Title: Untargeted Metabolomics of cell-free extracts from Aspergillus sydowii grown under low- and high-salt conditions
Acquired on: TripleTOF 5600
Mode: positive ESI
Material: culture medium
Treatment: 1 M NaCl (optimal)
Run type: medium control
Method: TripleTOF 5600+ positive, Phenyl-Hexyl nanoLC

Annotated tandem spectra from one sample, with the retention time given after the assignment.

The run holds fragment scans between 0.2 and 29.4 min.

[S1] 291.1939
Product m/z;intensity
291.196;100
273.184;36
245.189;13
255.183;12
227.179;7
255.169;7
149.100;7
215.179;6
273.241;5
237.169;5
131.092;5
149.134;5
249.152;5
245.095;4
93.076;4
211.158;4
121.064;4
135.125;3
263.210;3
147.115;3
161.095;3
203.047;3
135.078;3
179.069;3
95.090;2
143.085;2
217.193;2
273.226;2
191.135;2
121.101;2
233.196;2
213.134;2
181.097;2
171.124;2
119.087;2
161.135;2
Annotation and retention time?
Fragments: 273.184 C18H25O2+, 245.189 C17H25O+, 227.179 C17H23+, 215.179 C16H23+. The ion is C18H27O3+. Retention time: 19.73 min.
Candidates, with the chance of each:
  oxabolone, CC12CCC3C4CCC(=O)C(O)=C4CCC3C1CCC2O as [M+H]+ (15%)
  CCC(O)C=CC1C=CC(=O)C1CCCCCCCC(=O)O as [M+H-H2O]+ (3%)
  other (82%)

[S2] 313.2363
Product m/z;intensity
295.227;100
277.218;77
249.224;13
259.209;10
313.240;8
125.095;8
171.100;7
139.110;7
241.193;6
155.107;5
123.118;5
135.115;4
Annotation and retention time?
Main product ions: 295.227 C18H31O3+, 277.218 C18H29O2+, 259.209 C18H27O+, 249.224 C17H29O+, 155.107 C9H15O2+, 125.095 C8H13O+. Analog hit: FA 18:2;O | [M+H]+ | delta +15.9949 | +O. So [M+H]+ of C18H32O4. The scaffold is a hypothesis. Retention time: 20.20 min.

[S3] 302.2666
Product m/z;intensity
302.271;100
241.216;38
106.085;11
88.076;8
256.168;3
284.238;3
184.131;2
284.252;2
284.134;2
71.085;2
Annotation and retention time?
Peaks explained: 241.216 C15H29O2+, 106.085 C4H12NO2+. Ion C17H36NO3+, likely [M+H]+ of C17H35NO3; structure open. Likely class: Fatty Acyls. Retention time: 19.69 min.
Candidates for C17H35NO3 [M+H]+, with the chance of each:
  N,N-bis(2-hydroxyethyl)tridecanamide, CCCCCCCCCCCCC(=O)N(CCO)CCO (28%)
  2-(2-hydroxyethylamino)ethyl tridecanoate, CCCCCCCCCCCCC(=O)OCCNCCO (11%)
  other (61%)

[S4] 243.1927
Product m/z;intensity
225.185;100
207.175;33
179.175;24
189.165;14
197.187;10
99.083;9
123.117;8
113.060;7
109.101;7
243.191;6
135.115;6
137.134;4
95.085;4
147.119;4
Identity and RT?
Peaks explained: 225.185 C14H25O2+, 207.175 C14H23O+, 189.165 C14H21+, 123.117 C9H15+, 109.101 C8H13+, 99.083 C6H11O+. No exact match. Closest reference: FA 18:2;O ([M+H]+ 297.2424), shifted by -54.0470 (-C4H6). So [M+H]+ of C14H26O3. Treat the relationship as a lead only. Retention time: 19.68 min.

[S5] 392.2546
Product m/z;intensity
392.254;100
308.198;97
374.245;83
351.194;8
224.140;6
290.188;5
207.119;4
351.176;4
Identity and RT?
Assigned ions: 374.245 C21H32N3O3+, 308.198 C16H26N3O3+. Ion C21H34N3O4+, likely [M+H]+ of C21H33N3O4; structure open. Likely class: Benzene and substituted derivatives. Retention time: 20.34 min.
Candidates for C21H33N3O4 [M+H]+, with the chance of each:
  CC(C)(C)C(=O)Nc1cc(NC(=O)C(C)(C)C)c(O)c(NC(=O)C(C)(C)C)c1 (in silico) (4%)
  CC(C)CC(=O)Nc1cc(NC(=O)CC(C)C)c(O)c(NC(=O)CC(C)C)c1 (in silico) (4%)
  CCCCC(=O)Nc1cc(NC(=O)CCCC)c(O)c(NC(=O)CCCC)c1 (in silico) (3%)
  other (89%)

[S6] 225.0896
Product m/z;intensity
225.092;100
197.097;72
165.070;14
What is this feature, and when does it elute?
Assigned ions: 197.097 C14H13O+, 165.070 C13H9+. The ion is C15H13O2+. Retention time: 20.01 min.
Candidates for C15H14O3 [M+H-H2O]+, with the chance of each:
  methyl 2-hydroxy-2,2-diphenylacetate, COC(=O)C(O)(c1ccccc1)c1ccccc1 (49%)
  other (51%)

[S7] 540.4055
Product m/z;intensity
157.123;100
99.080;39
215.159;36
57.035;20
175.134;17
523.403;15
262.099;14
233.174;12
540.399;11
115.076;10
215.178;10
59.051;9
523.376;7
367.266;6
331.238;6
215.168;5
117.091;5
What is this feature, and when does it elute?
Fragment formulas: 175.134 C9H19O3+, 157.123 C9H17O2+, 99.080 C6H11O+, 57.035 C3H5O+. Ion C27H58NO9+, likely [M+NH4]+ of C27H54O9; structure open. Retention time: 20.07 min.
Candidates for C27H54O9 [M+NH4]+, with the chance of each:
  C=CCOCC(C)OCC(C)OCC(C)OCC(C)OCC(C)OCC(C)OCC(C)OCC(C)O (in silico) (14%)
  C=CCOC(C)COC(C)COC(C)COC(C)COC(C)COC(C)COC(C)COC(C)CO (in silico) (9%)
  other (77%)

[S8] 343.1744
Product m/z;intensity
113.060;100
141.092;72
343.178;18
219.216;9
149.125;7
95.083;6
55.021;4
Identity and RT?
The ion is C17H27O7+. Another ion of the same compound would help confirm this. Retention time: 20.32 min.

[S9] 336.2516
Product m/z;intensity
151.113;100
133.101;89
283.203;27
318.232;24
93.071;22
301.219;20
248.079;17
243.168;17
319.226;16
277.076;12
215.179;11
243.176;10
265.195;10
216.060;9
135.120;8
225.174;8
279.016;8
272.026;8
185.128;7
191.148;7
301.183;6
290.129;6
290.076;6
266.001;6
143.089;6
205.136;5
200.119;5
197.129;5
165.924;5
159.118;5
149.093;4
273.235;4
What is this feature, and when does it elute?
Main product ions: 151.113 C10H15O+, 133.101 C10H13+. The ion is C20H34NO3+. Retention time: 20.07 min.

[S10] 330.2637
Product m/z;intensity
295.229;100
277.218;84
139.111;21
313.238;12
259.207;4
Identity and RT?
Assigned ions: 313.238 C18H33O4+, 295.229 C18H31O3+, 277.218 C18H29O2+, 259.207 C18H27O+, 139.111 C9H15O+. Ion C18H36NO4+, likely [M+NH4]+ of C18H32O4; structure open. Retention time: 20.34 min.
